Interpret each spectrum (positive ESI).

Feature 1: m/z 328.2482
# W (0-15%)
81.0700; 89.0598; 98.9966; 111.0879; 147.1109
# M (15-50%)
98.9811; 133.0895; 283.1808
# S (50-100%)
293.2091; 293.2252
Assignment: Ion formula C18H34NO4+; adduct and structure open. Another ion of the same compound would help confirm this. Estimated probability 0.92. Retention time: 397 s.

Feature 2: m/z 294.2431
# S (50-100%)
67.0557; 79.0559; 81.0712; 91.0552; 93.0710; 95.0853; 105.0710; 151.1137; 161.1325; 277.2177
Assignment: Ion formula C18H32NO2+; adduct and structure open. Estimated probability 0.97. Retention time: 395 s.

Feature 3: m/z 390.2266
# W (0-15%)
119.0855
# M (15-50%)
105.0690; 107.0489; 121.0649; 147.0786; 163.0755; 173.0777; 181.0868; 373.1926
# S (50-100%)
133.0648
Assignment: Ion formula C22H32NO5+; adduct and structure open. Estimated probability 0.99. Retention time: 433 s.

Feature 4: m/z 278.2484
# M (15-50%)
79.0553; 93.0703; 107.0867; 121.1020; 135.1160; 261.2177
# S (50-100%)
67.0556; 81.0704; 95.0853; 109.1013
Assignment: Ion formula C18H32NO+; adduct and structure open. Estimated probability 0.98. Retention time: 395 s.

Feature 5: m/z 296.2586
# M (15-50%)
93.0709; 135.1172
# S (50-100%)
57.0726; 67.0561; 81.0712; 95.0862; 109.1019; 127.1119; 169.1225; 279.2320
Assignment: Ion formula C18H34NO2+; adduct and structure open. Estimated probability 1.00. Retention time: 436 s.

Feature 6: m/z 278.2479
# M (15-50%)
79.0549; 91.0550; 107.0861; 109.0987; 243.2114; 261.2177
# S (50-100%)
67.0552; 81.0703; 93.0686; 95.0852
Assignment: Ion formula C18H32NO+; adduct and structure open. Estimated probability 0.98. Retention time: 378 s.

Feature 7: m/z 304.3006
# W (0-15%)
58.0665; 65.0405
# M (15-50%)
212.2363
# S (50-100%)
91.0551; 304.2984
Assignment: Benzododecinium, CCCCCCCCCCCC[N+](C)(C)Cc1ccccc1 or a close isomer (C21H38N, [M]+). Estimated probability 0.96. Retention time: 377 s.
Ranked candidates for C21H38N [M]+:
  Benzododecinium, CCCCCCCCCCCC[N+](C)(C)Cc1ccccc1, p=48%
  other, p=52%

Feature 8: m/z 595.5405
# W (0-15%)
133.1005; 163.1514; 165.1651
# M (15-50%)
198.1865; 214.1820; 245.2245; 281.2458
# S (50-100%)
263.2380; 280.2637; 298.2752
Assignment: Ion formula C36H71N2O4+; adduct and structure open. Estimated probability 0.99. Retention time: 442 s.

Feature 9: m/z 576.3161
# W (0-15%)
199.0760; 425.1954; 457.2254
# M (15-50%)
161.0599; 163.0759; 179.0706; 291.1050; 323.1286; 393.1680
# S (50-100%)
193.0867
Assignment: Ion formula C31H46NO9+; adduct and structure open. Estimated probability 0.99. Retention time: 426 s.

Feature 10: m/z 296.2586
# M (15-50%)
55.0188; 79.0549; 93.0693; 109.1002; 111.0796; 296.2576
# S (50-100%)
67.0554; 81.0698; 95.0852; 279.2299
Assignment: Ion formula C18H34NO2+; adduct and structure open. Estimated probability 1.00. Retention time: 408 s.

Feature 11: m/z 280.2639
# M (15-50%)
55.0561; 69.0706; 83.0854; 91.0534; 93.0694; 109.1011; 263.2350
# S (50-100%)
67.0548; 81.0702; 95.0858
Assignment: Ion formula C18H34NO+; adduct and structure open. Likely class: Fatty Acyls. Estimated probability 1.00. Retention time: 402 s.

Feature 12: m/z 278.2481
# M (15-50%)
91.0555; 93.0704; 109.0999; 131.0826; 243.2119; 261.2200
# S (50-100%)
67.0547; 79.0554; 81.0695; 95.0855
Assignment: Ion formula C18H32NO+; adduct and structure open. Estimated probability 0.98. Retention time: 380 s.

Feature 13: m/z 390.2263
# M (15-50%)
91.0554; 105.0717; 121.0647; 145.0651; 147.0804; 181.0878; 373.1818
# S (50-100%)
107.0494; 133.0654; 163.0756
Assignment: Ion formula C22H32NO5+; adduct and structure open. Estimated probability 0.99. Retention time: 435 s.

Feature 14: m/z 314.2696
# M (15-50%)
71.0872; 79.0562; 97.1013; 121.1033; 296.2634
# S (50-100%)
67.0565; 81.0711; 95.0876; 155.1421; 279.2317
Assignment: Ion formula C18H36NO3+; adduct and structure open. Estimated probability 1.00. Retention time: 395 s.

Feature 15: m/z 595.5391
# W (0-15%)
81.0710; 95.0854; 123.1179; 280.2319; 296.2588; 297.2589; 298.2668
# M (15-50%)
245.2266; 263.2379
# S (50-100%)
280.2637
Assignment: Ion formula C36H71N2O4+; adduct and structure open. Estimated probability 0.99. Retention time: 408 s.

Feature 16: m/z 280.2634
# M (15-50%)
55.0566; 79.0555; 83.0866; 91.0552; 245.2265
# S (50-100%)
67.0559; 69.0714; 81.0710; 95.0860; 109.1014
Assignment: Ion formula C18H34NO+; adduct and structure open. Estimated probability 1.00. Retention time: 410 s.

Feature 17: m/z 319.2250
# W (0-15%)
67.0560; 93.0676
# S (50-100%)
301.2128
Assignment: Ion formula C18H32NaO3+; adduct and structure open. Another ion of the same compound would help confirm this. Estimated probability 0.95. Retention time: 433 s.

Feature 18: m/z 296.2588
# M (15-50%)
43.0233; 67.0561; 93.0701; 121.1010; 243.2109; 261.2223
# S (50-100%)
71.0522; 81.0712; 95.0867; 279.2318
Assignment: Ion formula C18H34NO2+; adduct and structure open. Estimated probability 0.99. Retention time: 398 s.

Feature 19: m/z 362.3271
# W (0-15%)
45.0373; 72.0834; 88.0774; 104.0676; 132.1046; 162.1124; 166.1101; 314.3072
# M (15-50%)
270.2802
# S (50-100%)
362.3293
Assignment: Ion formula C20H44NO4+; adduct and structure open. Estimated probability 0.97. Retention time: 399 s.
Ranked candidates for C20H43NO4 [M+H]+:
  3-[2,3-dihydroxypropyl(tetradecyl)amino]propane-1,2-diol, CCCCCCCCCCCCCCN(CC(O)CO)CC(O)CO, p=23%
  other, p=77%

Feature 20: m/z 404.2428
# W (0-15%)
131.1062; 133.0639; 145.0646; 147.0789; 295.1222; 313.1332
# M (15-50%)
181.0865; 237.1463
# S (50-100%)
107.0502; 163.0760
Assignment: Ion formula C23H34NO5+; adduct and structure open. Estimated probability 0.98. Retention time: 385 s.

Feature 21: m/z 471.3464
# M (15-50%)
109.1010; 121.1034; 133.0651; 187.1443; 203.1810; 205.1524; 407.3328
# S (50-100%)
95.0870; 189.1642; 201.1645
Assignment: Ion formula C30H47O4+; adduct and structure open. Likely class: Prenol lipids. May be an in-source fragment. Estimated probability 0.99. Retention time: 379 s.

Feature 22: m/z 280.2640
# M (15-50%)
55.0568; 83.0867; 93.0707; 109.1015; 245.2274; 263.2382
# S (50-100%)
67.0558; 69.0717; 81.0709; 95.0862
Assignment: Ion formula C18H34NO+; adduct and structure open. Estimated probability 1.00. Retention time: 408 s.

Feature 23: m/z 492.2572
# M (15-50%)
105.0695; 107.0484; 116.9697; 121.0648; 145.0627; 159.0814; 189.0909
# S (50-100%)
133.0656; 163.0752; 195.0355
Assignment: Not annotated. Retention time: 438 s.

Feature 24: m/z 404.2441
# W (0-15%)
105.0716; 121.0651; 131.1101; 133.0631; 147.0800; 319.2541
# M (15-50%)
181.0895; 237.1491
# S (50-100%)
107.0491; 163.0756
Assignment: Ion formula C23H34NO5+; adduct and structure open. Estimated probability 0.98. Retention time: 382 s.

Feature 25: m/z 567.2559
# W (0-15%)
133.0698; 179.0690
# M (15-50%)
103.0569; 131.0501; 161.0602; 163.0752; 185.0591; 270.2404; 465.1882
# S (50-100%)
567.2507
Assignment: No confident match or formula. Retention time: 400 s.

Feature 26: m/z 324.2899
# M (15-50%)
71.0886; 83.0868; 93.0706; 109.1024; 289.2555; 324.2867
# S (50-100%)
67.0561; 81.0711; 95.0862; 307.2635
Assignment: Ion formula C20H38NO2+; adduct and structure open. Estimated probability 1.00. Retention time: 448 s.

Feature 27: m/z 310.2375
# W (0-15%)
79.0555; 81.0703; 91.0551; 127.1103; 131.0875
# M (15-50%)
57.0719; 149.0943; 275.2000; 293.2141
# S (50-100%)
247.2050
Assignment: Ion formula C18H32NO3+; adduct and structure open. Estimated probability 1.00. Retention time: 378 s.

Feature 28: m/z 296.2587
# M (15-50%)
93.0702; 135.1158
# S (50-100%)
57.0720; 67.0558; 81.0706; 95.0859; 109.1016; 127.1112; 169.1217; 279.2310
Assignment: Ion formula C18H34NO2+; adduct and structure open. Estimated probability 0.99. Retention time: 419 s.

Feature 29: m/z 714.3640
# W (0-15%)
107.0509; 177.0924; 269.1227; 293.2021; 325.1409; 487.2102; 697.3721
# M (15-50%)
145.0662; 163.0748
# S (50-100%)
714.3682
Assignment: Unassigned. Retention time: 402 s.

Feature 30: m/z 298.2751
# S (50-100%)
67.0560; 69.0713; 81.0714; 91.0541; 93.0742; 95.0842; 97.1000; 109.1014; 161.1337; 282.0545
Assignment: Ion formula C18H36NO2+; adduct and structure open. Estimated probability 1.00. Retention time: 383 s.

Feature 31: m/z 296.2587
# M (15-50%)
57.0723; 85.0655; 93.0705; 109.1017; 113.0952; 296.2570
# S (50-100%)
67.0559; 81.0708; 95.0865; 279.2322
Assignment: Ion formula C18H34NO2+; adduct and structure open. Estimated probability 0.98. Retention time: 405 s.

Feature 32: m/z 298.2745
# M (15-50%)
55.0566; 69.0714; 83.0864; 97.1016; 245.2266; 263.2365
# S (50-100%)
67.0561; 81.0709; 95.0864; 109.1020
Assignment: Ion formula C18H36NO2+; adduct and structure open. Estimated probability 1.00. Retention time: 452 s.

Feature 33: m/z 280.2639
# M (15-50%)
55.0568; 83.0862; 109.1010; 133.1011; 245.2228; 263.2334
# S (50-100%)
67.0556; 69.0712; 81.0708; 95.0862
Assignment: Ion formula C18H34NO+; adduct and structure open. Estimated probability 1.00. Retention time: 398 s.

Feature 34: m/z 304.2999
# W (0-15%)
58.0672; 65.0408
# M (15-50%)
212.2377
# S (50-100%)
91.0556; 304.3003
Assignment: Benzododecinium, CCCCCCCCCCCC[N+](C)(C)Cc1ccccc1 or a close isomer (C21H38N, [M]+). Estimated probability 0.96. Retention time: 376 s.
Ranked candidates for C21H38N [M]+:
  Benzododecinium, CCCCCCCCCCCC[N+](C)(C)Cc1ccccc1, p=48%
  other, p=52%

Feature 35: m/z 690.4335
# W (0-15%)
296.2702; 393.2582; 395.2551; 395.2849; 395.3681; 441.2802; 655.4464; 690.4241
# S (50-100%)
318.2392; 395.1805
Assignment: Unknown. Retention time: 421 s.

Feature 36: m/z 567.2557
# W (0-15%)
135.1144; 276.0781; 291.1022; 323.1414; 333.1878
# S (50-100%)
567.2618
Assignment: Unknown. Retention time: 375 s.

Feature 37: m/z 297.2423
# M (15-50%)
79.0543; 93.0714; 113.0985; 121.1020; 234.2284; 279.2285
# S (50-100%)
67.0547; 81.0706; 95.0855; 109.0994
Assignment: Ion formula C18H33O3+; adduct and structure open. Estimated probability 1.00. Retention time: 448 s.

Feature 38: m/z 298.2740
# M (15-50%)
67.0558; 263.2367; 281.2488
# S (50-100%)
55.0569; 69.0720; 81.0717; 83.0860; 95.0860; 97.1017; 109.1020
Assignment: Ion formula C18H36NO2+; adduct and structure open. Estimated probability 1.00. Retention time: 439 s.

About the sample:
Source given for the study: unidentified soil organisms
Mass spectrometer: TripleTOF 5600
Material: soil
Method: positive mode, TripleTOF 5600
Dataset: Nitrogen deposition soil samples
Tags: untargeted soil metabolomics
